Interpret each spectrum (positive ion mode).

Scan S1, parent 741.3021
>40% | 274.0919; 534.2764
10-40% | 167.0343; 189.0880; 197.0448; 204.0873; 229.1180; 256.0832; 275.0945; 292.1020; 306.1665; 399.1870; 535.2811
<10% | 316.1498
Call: No confident match or formula. Eluted at 1.5 min.

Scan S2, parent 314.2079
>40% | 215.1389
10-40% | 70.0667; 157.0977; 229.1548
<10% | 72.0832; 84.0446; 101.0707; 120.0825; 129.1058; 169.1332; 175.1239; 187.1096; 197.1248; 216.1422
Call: C15H28N3O4+; most likely C15H27N3O4 as [M+H]+. No structure assigned. Eluted at 1.5 min.
Fragment ions: 157.0977 = C7H13N2O2+ | 169.1332 = C9H17N2O+ | 215.1389 = C10H19N2O3+ | 229.1548 = C11H21N2O3+
Chance of each structure for C15H27N3O4 [M+H]+: Val-Pro-Val, CC(C)C(N)C(=O)N1CCCC1C(=O)NC(C(=O)O)C(C)C 0.22 | Pro-Val-Val, CC(C)C(NC(=O)C(NC(=O)C1CCCN1)C(C)C)C(=O)O 0.06 | other 0.72

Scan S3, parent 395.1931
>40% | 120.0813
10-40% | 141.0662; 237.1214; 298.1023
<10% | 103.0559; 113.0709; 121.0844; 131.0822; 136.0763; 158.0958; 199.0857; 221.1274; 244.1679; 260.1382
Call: C18H27N4O6+; most likely C18H26N4O6 as [M+H]+. No structure assigned. Eluted at 1.5 min.
Fragment ions: 113.0709 = C5H9N2O+ | 131.0822 = C5H11N2O2+ | 136.0763 = C8H10NO+ | 141.0662 = C6H9N2O2+ | 158.0958 = C11H12N+ | 298.1023 = C12H16N3O6+
Chance of each structure for C18H26N4O6 [M+H]+: CC(NC(=O)C(Cc1ccccc1)NC(=O)C(NC(=O)CN)C(C)O)C(=O)O (in silico) 0.20 | other 0.80

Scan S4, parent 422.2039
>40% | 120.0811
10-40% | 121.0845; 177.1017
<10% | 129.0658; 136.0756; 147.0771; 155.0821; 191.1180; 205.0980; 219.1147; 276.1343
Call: C19H28N5O6+; most likely C19H27N5O6 as [M+H]+. No structure assigned. Eluted at 1.5 min.
Fragment ions: 129.0658 = C5H9N2O2+ | 147.0771 = C5H11N2O3+ | 177.1017 = C10H13N2O+ | 191.1180 = C11H15N2O+ | 205.0980 = C11H13N2O2+ | 276.1343 = C14H18N3O3+

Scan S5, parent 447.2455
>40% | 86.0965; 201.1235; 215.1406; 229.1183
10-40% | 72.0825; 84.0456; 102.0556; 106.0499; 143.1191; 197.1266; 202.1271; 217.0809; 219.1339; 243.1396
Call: C19H35N4O8+; most likely C19H34N4O8 as [M+H]+. No structure assigned. Eluted at 1.6 min.
Fragment ions: 86.0965 = C5H12N+ | 102.0556 = C4H8NO2+ | 106.0499 = C3H8NO3+ | 201.1235 = C9H17N2O3+ | 219.1339 = C9H19N2O4+ | 229.1183 = C10H17N2O4+
Chance of each structure for C19H34N4O8 [M+H]+: CC(C)CC(NC(=O)C(CCC(=O)O)NC(=O)C(N)C(C)C)C(=O)NC(CO)C(=O)O (in silico) 0.12 | CCC(C)C(NC(=O)C(CCC(=O)O)NC(=O)C(N)C(C)C)C(=O)NC(CO)C(=O)O (in silico) 0.05 | other 0.83

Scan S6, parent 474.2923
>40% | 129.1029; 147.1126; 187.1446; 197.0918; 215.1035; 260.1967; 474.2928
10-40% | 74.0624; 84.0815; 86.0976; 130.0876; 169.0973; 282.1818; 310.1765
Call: C21H40N5O7+; most likely C21H39N5O7 as [M+H]+. No structure assigned. Eluted at 1.6 min.
Fragment ions: 84.0815 = C5H10N+ | 147.1126 = C6H15N2O2+ | 169.0973 = C8H13N2O2+ | 187.1446 = C9H19N2O2+ | 197.0918 = C9H13N2O3+ | 215.1035 = C9H15N2O4+ | 260.1967 = C12H26N3O3+ | 282.1818 = C14H24N3O3+ | 310.1765 = C15H24N3O4+ | 474.2928 = C21H40N5O7+ (precursor)
Chance of each structure for C21H39N5O7 [M+H]+: CC(=O)NC(C)C(=O)NC(C(=O)NC(CC(C)C)C(=O)NC(CCCCN)C(=O)O)C(C)O (in silico) 0.13 | other 0.87

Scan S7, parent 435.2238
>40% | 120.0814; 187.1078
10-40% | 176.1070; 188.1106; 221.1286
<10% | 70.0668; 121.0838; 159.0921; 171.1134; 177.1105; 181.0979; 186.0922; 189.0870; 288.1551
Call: C21H31N4O6+; most likely C21H30N4O6 as [M+H]+. No structure assigned. Eluted at 1.8 min.
Fragment ions: 176.1070 = C11H14NO+ | 181.0979 = C9H13N2O2+ | 186.0922 = C12H12NO+ | 187.1078 = C8H15N2O3+ | 221.1286 = C12H17N2O2+ | 288.1551 = C12H22N3O5+
Chance of each structure for C21H30N4O6 [M+H]+: CC(NC(=O)C1CCCN1C(=O)C(NC(=O)C(N)Cc1ccccc1)C(C)O)C(=O)O (in silico) 0.21 | other 0.79

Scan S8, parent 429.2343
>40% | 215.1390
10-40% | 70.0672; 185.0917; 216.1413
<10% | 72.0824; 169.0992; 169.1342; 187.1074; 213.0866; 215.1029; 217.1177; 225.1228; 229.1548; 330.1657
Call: C19H33N4O7+; most likely C19H32N4O7 as [M+H]+. No structure assigned. Eluted at 1.8 min.
Fragment ions: 185.0917 = C8H13N2O3+ | 187.1074 = C8H15N2O3+ | 213.0866 = C9H13N2O4+ | 215.1029 = C9H15N2O4+ | 215.1390 = C10H19N2O3+ | 229.1548 = C11H21N2O3+ | 330.1657 = C14H24N3O6+
Chance of each structure for C19H32N4O7 [M+H]+: CC(C)C(N)C(=O)NC(CC(=O)O)C(=O)N1CCCC1C(=O)NC(C(=O)O)C(C)C (in silico) 0.16 | other 0.84

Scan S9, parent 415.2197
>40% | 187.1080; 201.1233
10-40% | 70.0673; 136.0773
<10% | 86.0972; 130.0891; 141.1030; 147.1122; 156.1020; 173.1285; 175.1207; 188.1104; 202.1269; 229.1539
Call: C18H31N4O7+; most likely C18H30N4O7 as [M+H]+. No structure assigned. Eluted at 2.0 min.
Fragment ions: 86.0972 = C5H12N+ | 141.1030 = C7H13N2O+ | 147.1122 = C6H15N2O2+ | 156.1020 = C8H14NO2+ | 173.1285 = C8H17N2O2+ | 187.1080 = C8H15N2O3+ | 201.1233 = C9H17N2O3+ | 229.1539 = C11H21N2O3+
Chance of each structure for C18H30N4O7 [M+H]+: CCC(C)C(NC(=O)C(N)CC(=O)O)C(=O)N1CCCC1C(=O)NC(C)C(=O)O (in silico) 0.08 | CC(C)CC(NC(=O)C(N)CC(=O)O)C(=O)N1CCCC1C(=O)NC(C)C(=O)O (in silico) 0.04 | other 0.88

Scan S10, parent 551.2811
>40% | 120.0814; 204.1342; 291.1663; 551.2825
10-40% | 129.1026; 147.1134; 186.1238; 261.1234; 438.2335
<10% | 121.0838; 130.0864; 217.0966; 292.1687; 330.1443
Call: C25H39N6O8+; most likely C25H38N6O8 as [M+H]+. No structure assigned. Eluted at 2.2 min.
Fragment ions: 130.0864 = C6H12NO2+ | 147.1134 = C6H15N2O2+ | 186.1238 = C8H16N3O2+ | 204.1342 = C8H18N3O3+ | 217.0966 = C12H13N2O2+ | 261.1234 = C14H17N2O3+ | 291.1663 = C11H23N4O5+ | 330.1443 = C17H20N3O4+ | 438.2335 = C20H32N5O6+ | 551.2825 = C25H39N6O8+ (precursor)
Chance of each structure for C25H38N6O8 [M+H]+: CC(=O)NC(C)C(=O)NC(Cc1ccccc1)C(=O)NC(CO)C(=O)NCC(=O)NC(CCCCN)C(=O)O (in silico) 0.23 | other 0.77

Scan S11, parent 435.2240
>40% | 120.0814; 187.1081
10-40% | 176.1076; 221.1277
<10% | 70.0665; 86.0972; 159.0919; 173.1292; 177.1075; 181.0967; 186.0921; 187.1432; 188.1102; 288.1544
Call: C21H31N4O6+; most likely C21H30N4O6 as [M+H]+. No structure assigned. Eluted at 2.4 min.
Fragment ions: 86.0972 = C5H12N+ | 159.0919 = C10H11N2+ | 173.1292 = C8H17N2O2+ | 176.1076 = C11H14NO+ | 186.0921 = C12H12NO+ | 187.1081 = C8H15N2O3+ | 221.1277 = C12H17N2O2+
Chance of each structure for C21H30N4O6 [M+H]+: CC(NC(=O)C1CCCN1C(=O)C(NC(=O)C(N)Cc1ccccc1)C(C)O)C(=O)O (in silico) 0.21 | other 0.79

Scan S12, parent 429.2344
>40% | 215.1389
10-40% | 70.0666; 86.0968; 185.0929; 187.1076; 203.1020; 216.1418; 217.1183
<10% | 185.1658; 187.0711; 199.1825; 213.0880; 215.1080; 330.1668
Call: C19H33N4O7+; most likely C19H32N4O7 as [M+H]+. No structure assigned. Eluted at 2.4 min.
Fragment ions: 86.0968 = C5H12N+ | 185.0929 = C8H13N2O3+ | 185.1658 = C10H21N2O+ | 187.0711 = C7H11N2O4+ | 187.1076 = C8H15N2O3+ | 203.1020 = C8H15N2O4+ | 213.0880 = C9H13N2O4+ | 215.1389 = C10H19N2O3+ | 217.1183 = C9H17N2O4+ | 330.1668 = C14H24N3O6+
Chance of each structure for C19H32N4O7 [M+H]+: CC(C)C(N)C(=O)NC(CC(=O)O)C(=O)N1CCCC1C(=O)NC(C(=O)O)C(C)C (in silico) 0.16 | other 0.84

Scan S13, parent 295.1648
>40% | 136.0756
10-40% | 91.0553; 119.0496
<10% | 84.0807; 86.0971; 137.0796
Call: Putatively H-Tyr-Leu-OH (C15H22N2O4, [M+H]+): CC(C)CC(NC(=O)C(N)Cc1ccc(O)cc1)C(=O)O Ambiguous: H-Tyr-Ile-OH (CCC(C)C(NC(=O)C(N)Cc1ccc(O)cc1)C(=O)O) fits too. Eluted at 2.4 min.
Fragment ions: 86.0971 = C5H12N+ | 91.0553 = C7H7+ | 119.0496 = C8H7O+ | 136.0756 = C8H10NO+

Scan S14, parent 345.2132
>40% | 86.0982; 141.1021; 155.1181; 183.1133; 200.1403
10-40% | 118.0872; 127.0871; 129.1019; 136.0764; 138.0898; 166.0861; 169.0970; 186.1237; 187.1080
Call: C15H29N4O5+; most likely C15H28N4O5 as [M+H]+. No structure assigned. Eluted at 2.8 min.
Fragment ions: 118.0872 = C5H12NO2+ | 127.0871 = C6H11N2O+ | 136.0764 = C8H10NO+ | 138.0898 = C6H10N4+• | 141.1021 = C7H13N2O+ | 155.1181 = C8H15N2O+ | 166.0861 = C9H12NO2+ | 169.0970 = C8H13N2O2+ | 183.1133 = C9H15N2O2+ | 186.1237 = C8H16N3O2+ | 187.1080 = C8H15N2O3+ | 200.1403 = C9H18N3O2+
Chance of each structure for C15H28N4O5 [M+H]+: Asn-Val-Leu, CC(C)CC(NC(=O)C(NC(=O)C(N)CC(N)=O)C(C)C)C(=O)O 0.19 | Asn-Val-Ile, CCC(C)C(NC(=O)C(NC(=O)C(N)CC(N)=O)C(C)C)C(=O)O 0.05 | other 0.76

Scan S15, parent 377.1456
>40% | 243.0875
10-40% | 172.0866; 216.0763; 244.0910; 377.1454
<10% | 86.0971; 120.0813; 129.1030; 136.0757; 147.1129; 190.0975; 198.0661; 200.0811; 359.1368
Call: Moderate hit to Riboflavin, O=c1[nH]c(=O)nc2n(CC(O)C(O)C(O)CO)c3cc(C)c(C)cc3nc1-2; C17H20N4O6 as [M+H]+. The formula is firmer than the structure. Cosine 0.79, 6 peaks. Eluted at 2.8 min.
Fragment ions: 172.0866 = C10H10N3+ | 198.0661 = C11H8N3O+ | 200.0811 = C11H10N3O+ | 359.1368 = C17H19N4O5+ | 377.1454 = C17H21N4O6+ (precursor)

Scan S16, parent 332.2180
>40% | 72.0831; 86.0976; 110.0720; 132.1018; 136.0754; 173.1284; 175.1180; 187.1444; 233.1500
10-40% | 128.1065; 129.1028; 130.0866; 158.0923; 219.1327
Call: C15H30N3O5+; most likely C15H29N3O5 as [M+H]+. No structure assigned. Eluted at 3.0 min.
Fragment ions: 110.0720 = C5H8N3+ | 128.1065 = C7H14NO+ | 130.0866 = C6H12NO2+ | 132.1018 = C6H14NO2+ | 136.0754 = C8H10NO+ | 158.0923 = C6H12N3O2+ | 173.1284 = C8H17N2O2+ | 187.1444 = C9H19N2O2+ | 233.1500 = C10H21N2O4+
Chance of each structure for C15H29N3O5 [M+H]+: Thr-Val-Leu, CC(C)CC(NC(=O)C(NC(=O)C(N)C(C)O)C(C)C)C(=O)O 0.06 | Val-Thr-Ile, CCC(C)C(NC(=O)C(NC(=O)C(N)C(C)C)C(C)O)C(=O)O 0.06 | Ile-Thr-Val, CCC(C)C(N)C(=O)NC(C(=O)NC(C(=O)O)C(C)C)C(C)O 0.05 | Leu-Thr-Val, CC(C)CC(N)C(=O)NC(C(=O)NC(C(=O)O)C(C)C)C(C)O 0.05 | Thr-Val-Ile, CCC(C)C(NC(=O)C(NC(=O)C(N)C(C)O)C(C)C)C(=O)O 0.04 | other 0.74

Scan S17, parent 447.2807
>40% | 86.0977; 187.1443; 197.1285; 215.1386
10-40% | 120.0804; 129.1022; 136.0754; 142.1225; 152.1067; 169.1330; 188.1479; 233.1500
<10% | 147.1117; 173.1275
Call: C20H39N4O7+; most likely C20H38N4O7 as [M+H]+. No structure assigned. Eluted at 3.1 min.
Fragment ions: 136.0754 = C8H10NO+ | 142.1225 = C8H16NO+ | 152.1067 = C9H14NO+ | 169.1330 = C9H17N2O+ | 187.1443 = C9H19N2O2+ | 197.1285 = C10H17N2O2+ | 215.1386 = C10H19N2O3+ | 233.1500 = C10H21N2O4+

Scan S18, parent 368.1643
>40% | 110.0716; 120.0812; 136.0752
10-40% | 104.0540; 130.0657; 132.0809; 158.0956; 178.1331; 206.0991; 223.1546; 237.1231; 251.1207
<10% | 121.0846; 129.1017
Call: C17H26N3O4S+; most likely C17H25N3O4S as [M+H]+. No structure assigned. Eluted at 3.1 min.
Fragment ions: 110.0716 = C5H8N3+ | 130.0657 = C9H8N+ | 132.0809 = C9H10N+ | 136.0752 = C8H10NO+ | 158.0956 = C11H12N+ | 178.1331 = C10H16N3+ | 206.0991 = C12H16NS+ | 237.1231 = C12H17N2O3+ | 251.1207 = C13H19N2OS+
Chance of each structure for C17H25N3O4S [M+H]+: Met-Phe-Ala, CSCCC(N)C(=O)NC(Cc1ccccc1)C(=O)NC(C)C(=O)O 0.47 | other 0.53

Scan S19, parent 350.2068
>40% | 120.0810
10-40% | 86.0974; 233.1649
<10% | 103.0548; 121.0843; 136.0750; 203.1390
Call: C18H28N3O4+; most likely C18H27N3O4 as [M+H]+. No structure assigned. Eluted at 3.2 min.
Fragment ions: 86.0974 = C5H12N+ | 203.1390 = C9H19N2O3+ | 233.1649 = C14H21N2O+
Chance of each structure for C18H27N3O4 [M+H]+: Phe-Leu-Ala, CC(C)CC(NC(=O)C(N)Cc1ccccc1)C(=O)NC(C)C(=O)O 0.14 | Phe-Ala-Ile, CCC(C)C(NC(=O)C(C)NC(=O)C(N)Cc1ccccc1)C(=O)O 0.07 | Phe-Ile-Ala, CCC(C)C(NC(=O)C(N)Cc1ccccc1)C(=O)NC(C)C(=O)O 0.06 | other 0.73

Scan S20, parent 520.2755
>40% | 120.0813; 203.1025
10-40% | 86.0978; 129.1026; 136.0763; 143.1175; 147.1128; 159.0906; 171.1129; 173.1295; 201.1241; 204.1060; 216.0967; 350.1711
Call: C25H38N5O7+; most likely C25H37N5O7 as [M+H]+. No structure assigned. Eluted at 3.3 min.
Fragment ions: 136.0763 = C8H10NO+ | 143.1175 = C7H15N2O+ | 147.1128 = C6H15N2O2+ | 171.1129 = C8H15N2O2+ | 173.1295 = C8H17N2O2+ | 201.1241 = C9H17N2O3+ | 203.1025 = C8H15N2O4+ | 350.1711 = C17H24N3O5+

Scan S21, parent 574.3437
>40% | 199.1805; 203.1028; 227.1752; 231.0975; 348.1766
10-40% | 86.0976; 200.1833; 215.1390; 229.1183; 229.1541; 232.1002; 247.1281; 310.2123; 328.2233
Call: C26H48N5O9+; most likely C26H47N5O9 as [M+H]+. No structure assigned. Eluted at 3.3 min.
Fragment ions: 199.1805 = C11H23N2O+ | 203.1028 = C8H15N2O4+ | 215.1390 = C10H19N2O3+ | 227.1752 = C12H23N2O2+ | 229.1183 = C10H17N2O4+ | 229.1541 = C11H21N2O3+ | 231.0975 = C9H15N2O5+ | 247.1281 = C10H19N2O5+ | 310.2123 = C16H28N3O3+ | 328.2233 = C16H30N3O4+ | 348.1766 = C14H26N3O7+

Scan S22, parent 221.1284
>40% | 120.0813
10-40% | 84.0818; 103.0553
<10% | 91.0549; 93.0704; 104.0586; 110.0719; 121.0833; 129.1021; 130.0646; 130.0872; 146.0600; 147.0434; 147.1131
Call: C12H17N2O2+; most likely C12H16N2O2 as [M+H]+. No structure assigned. Eluted at 3.6 min.
Fragment ions: 84.0818 = C5H10N+ | 103.0553 = C8H7+ | 130.0872 = C6H12NO2+

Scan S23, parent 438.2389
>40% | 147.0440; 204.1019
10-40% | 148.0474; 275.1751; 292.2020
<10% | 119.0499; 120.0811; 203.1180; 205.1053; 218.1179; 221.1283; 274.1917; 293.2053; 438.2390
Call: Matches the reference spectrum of Dicoumaroyl Spermidine. Formula C25H31N3O4, ion [M+H]+, structure O=C(C=Cc1ccc(O)cc1)NCCCCNCCCNC(=O)C=Cc1ccc(O)cc1. A positional isomer or stereoisomer could give the same spectrum. Eluted at 3.7 min.
Fragment ions: 119.0499 = C8H7O+ (*C=Cc1ccc(O)cc1) | 147.0440 = C9H7O2+ coumaroyl acylium | 203.1180 = C12H15N2O+ | 204.1019 = C12H14NO2+ (*CCCNC(=O)C=Cc1ccc(O)cc1) | 221.1283 = C12H17N2O2+ (*NCCCNC(=O)C=Cc1ccc(O)cc1) | 274.1917 = C16H24N3O+ | 275.1751 = C16H23N2O2+ | 292.2020 = C16H26N3O2+ | 438.2390 = C25H32N3O4+ (precursor)

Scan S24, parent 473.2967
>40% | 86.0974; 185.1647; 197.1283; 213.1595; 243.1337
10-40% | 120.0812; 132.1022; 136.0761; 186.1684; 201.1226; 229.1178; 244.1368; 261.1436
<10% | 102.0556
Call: C22H41N4O7+; most likely C22H40N4O7 as [M+H]+. No structure assigned. Eluted at 3.7 min.
Fragment ions: 86.0974 = C5H12N+ | 102.0556 = C4H8NO2+ | 132.1022 = C6H14NO2+ | 136.0761 = C8H10NO+ | 185.1647 = C10H21N2O+ | 197.1283 = C10H17N2O2+ | 201.1226 = C9H17N2O3+ | 213.1595 = C11H21N2O2+ | 229.1178 = C10H17N2O4+ | 243.1337 = C11H19N2O4+ | 261.1436 = C11H21N2O5+

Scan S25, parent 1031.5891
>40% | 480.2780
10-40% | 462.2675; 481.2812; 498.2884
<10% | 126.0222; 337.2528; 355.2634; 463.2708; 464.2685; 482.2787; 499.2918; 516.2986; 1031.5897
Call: Ion formula C52H91N2O14S2+; adduct and structure open. Eluted at 3.8 min.
Fragment ions: 126.0222 = C2H8NO3S+ | 355.2634 = C24H35O2+ | 462.2675 = C26H40NO4S+ | 482.2787 = C22H44NO8S+ | 1031.5897 = C52H91N2O14S2+ (precursor)
Chance of each structure for C26H45NO7S [2M+H]+: taurohyocholic acid, CC(CCC(=O)NCCS(=O)(=O)O)C1CCC2C3C(O)C(O)C4CC(O)CCC4(C)C3CCC12C 0.30 | other 0.70

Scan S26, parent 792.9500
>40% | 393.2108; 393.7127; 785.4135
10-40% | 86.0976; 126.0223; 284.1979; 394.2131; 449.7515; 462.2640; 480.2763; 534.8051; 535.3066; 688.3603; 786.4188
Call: No annotation. Eluted at 3.9 min.

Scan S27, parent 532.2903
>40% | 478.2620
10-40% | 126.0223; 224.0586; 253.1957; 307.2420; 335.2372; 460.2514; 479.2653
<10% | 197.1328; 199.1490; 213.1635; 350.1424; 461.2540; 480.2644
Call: C26H46NO8S+; most likely C26H45NO8S as [M+H]+. No structure assigned. Eluted at 4.0 min.
Fragment ions: 126.0223 = C2H8NO3S+ | 197.1328 = C15H17+ | 199.1490 = C15H19+ | 213.1635 = C16H21+ | 224.0586 = C7H14NO5S+ | 253.1957 = C19H25+ | 307.2420 = C23H31+ | 335.2372 = C24H31O+ | 460.2514 = C26H38NO4S+ | 478.2620 = C26H40NO5S+
Chance of each structure for C26H45NO8S [M+H]+: CC(CC(O)C(=O)NCCS(=O)(=O)O)C1CCC2C3C(O)CC4CC(O)CCC4(C)C3CC(O)C12C 0.45 | CC(CC(O)C(=O)NCCS(=O)(=O)O)C1CC(O)C2C3C(O)CC4CC(O)CCC4(C)C3CCC12C 0.07 | other 0.48

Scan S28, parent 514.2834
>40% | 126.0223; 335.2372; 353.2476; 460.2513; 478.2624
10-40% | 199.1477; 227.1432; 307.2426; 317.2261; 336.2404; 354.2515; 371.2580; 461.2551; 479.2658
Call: Ion formula C26H44NO7S+; adduct and structure open. Eluted at 4.0 min.
Fragment ions: 126.0223 = C2H8NO3S+ | 199.1477 = C15H19+ | 227.1432 = C16H19O+ | 307.2426 = C23H31+ | 317.2261 = C24H29+ | 335.2372 = C24H31O+ | 353.2476 = C24H33O2+ | 371.2580 = C24H35O3+ | 460.2513 = C26H38NO4S+ | 478.2624 = C26H40NO5S+

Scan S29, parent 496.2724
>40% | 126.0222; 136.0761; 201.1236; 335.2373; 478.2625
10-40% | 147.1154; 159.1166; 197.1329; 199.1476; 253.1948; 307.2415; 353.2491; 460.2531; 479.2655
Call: Ion formula C26H42NO6S+; adduct and structure open. Eluted at 4.0 min.
Fragment ions: 126.0222 = C2H8NO3S+ | 136.0761 = C8H10NO+ | 159.1166 = C12H15+ | 197.1329 = C15H17+ | 199.1476 = C15H19+ | 253.1948 = C19H25+ | 307.2415 = C23H31+ | 335.2373 = C24H31O+ | 353.2491 = C24H33O2+ | 460.2531 = C26H38NO4S+ | 478.2625 = C26H40NO5S+

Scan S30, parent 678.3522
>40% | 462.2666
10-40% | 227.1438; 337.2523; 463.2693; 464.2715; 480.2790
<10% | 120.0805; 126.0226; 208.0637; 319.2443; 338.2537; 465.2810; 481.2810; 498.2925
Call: C32H56NO12S+; most likely C32H55NO12S as [M+H]+. No structure assigned. Eluted at 4.0 min.
Fragment ions: 126.0226 = C2H8NO3S+ | 208.0637 = C7H14NO4S+ | 227.1438 = C16H19O+ | 319.2443 = C21H35S+ | 337.2523 = C24H33O+ | 498.2925 = C22H44NO11+
Chance of each structure for C32H55NO12S [M+H]+: CC(CCC(=O)NCCS(=O)(=O)O)C1CCC2C3C(O)CC4CC(OC5OC(CO)C(O)C(O)C5O)CCC4(C)C3CC(O)C12C 0.43 | other 0.57

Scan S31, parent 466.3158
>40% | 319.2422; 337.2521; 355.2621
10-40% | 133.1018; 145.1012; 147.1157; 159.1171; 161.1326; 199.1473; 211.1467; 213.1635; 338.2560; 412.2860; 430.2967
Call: Level 2: glycohyocholic acid | C26H43NO6 | [M+H]+ | CC(CCC(=O)NCC(=O)O)C1CCC2C3C(O)C(O)C4CC(O)CCC4(C)C3CCC12C. Eluted at 4.4 min.
Fragment ions: 133.1018 = C10H13+ | 145.1012 = C11H13+ | 159.1171 = C12H15+ | 161.1326 = C12H17+ | 199.1473 = C15H19+ | 213.1635 = C16H21+ | 319.2422 = C24H31+ | 337.2521 = C24H33O+ | 355.2621 = C24H35O2+ | 412.2860 = C26H38NO3+ | 430.2967 = C26H40NO4+

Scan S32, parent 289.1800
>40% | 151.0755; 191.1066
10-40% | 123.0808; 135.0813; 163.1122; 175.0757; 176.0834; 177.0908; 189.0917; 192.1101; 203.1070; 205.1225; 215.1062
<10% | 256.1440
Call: Ion formula C18H25O3+; adduct and structure open. Eluted at 4.5 min.
Fragment ions: 123.0808 = C8H11O+ | 135.0813 = C9H11O+ | 151.0755 = C9H11O2+ | 163.1122 = C11H15O+ | 175.0757 = C11H11O2+ | 176.0834 = C11H12O2+• | 177.0908 = C11H13O2+ | 189.0917 = C12H13O2+ | 191.1066 = C12H15O2+ | 203.1070 = C13H15O2+ | 205.1225 = C13H17O2+ | 215.1062 = C14H15O2+

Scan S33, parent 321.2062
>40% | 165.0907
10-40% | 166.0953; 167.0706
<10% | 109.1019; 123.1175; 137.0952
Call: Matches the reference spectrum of 5'-Carboxy-alpha-chromanol. Formula C19H28O4, ion [M+H]+, structure Cc1c(C)c2c(c(C)c1O)CCC(C)(CCCC(C)C(=O)O)O2. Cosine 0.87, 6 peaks. Eluted at 4.7 min.
Fragment ions: 109.1019 = C8H13+ | 123.1175 = C9H15+ | 165.0907 = C10H13O2+

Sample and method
Organism or sample type: Mus musculus
MS platform: impact
Preparation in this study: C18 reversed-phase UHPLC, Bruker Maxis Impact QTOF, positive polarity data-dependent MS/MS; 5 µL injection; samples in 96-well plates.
Method: C18 RP-UHPLC, Bruker Maxis Impact, positive mode LC-MS/MS
MassIVE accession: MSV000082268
